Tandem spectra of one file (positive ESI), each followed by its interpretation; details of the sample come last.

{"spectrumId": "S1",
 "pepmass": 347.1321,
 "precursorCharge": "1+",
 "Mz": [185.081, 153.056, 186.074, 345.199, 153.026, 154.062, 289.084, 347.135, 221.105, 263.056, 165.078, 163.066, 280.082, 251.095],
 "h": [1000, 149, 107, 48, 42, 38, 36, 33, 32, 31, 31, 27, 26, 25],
 "ann": ["C9H13O4+", "C8H9O3+", "", "", "", "", "", "C15H23O9+ precursor", "", "", "", "", "", ""]}
Call: Likely formula C15H22O9 ([M+H]+, ion C15H23O9+). Estimated probability 0.91. Eluted at 2.2 min.
Chance of each structure for C15H22O9 [M+H]+: 0.18 COc1cc(COC2OC(CO)C(O)C(O)C2O)cc(OC)c1O | 0.82 other

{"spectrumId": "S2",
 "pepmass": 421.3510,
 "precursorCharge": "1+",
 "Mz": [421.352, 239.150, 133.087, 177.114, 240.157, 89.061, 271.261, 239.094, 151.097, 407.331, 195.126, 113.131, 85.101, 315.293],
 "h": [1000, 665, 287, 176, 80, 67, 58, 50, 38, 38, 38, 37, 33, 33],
 "ann": ["C23H49O6+ precursor", "C10H23O6+", "", "", "", "", "", "", "C6H15O4+", "", "", "C8H17+", "C6H13+", ""]}
Call: Level 3: related to the [M+H]+ ion of Laureth-5, CCCCCCCCCCCCOCCOCCOCCOCCOCCO, with +CH2 (+14.0157 Da). Likely C23H48O6, observed as [M+H]+. The link is tentative. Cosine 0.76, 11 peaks. Eluted at 6.6 min.

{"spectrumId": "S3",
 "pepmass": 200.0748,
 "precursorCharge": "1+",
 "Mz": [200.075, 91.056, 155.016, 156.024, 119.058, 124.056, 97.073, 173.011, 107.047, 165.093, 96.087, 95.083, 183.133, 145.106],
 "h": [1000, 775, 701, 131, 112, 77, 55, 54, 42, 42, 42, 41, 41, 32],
 "ann": ["C9H14NO2S+ precursor", "C7H7+", "C7H7O2S+ (loss of C2H7N)", "", "", "", "", "", "", "", "", "", "", ""]}
Call: Composition C9H14NO2S+; not identified further. Likely class: Benzene and substituted derivatives. Estimated probability 1.00. Eluted at 3.8 min.

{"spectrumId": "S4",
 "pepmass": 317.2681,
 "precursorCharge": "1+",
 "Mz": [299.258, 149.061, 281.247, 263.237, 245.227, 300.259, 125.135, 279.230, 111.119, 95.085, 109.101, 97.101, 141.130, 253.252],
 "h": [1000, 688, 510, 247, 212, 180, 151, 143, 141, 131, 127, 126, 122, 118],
 "ann": ["C18H35O3+ (loss of H2O)", "", "C18H33O2+ (loss of 2 H2O)", "C18H31O+ (loss of 3 H2O)", "C18H29+ (loss of H8O4)", "", "", "", "C8H15+", "C7H11+", "C8H13+", "C7H13+", "", "C17H33O+ (loss of CH2O2 + H2O)"]}
Call: Likely formula C18H36O4 ([M+H]+, ion C18H37O4+). Estimated probability 0.88. Eluted at 5.6 min.
Chance of each structure for C18H36O4 [M+H]+: 0.15 9,10-Dihydroxystearic acid, CCCCCCCCC(O)C(O)CCCCCCCC(=O)O | 0.03 4,14-dihydroxy-octadecanoic acid, CCCCC(O)CCCCCCCCCC(O)CCC(=O)O | 0.82 other

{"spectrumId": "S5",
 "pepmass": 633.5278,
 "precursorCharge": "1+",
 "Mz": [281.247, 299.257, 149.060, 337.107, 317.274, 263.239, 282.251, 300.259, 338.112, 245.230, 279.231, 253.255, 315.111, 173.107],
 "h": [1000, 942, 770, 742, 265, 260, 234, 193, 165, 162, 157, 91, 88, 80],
 "ann": ["C18H33O2+", "C18H35O3+", "C9H9O2+", "", "", "C18H31O+", "", "", "", "", "C18H31O2+", "C17H33O+", "", ""]}
Call: Composition C36H73O8+; not identified further. Likely class: Fatty Acyls. Estimated probability 1.00. Eluted at 5.5 min.

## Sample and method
Source: Homo sapiens
MS platform: maXis
Preparation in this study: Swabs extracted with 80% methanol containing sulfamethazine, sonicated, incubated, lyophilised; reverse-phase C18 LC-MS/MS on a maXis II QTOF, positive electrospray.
Clinical group: deceased
Treatment: decomposition of donor body outdoors
Material: skin swab
Extract: 80% methanol
Method: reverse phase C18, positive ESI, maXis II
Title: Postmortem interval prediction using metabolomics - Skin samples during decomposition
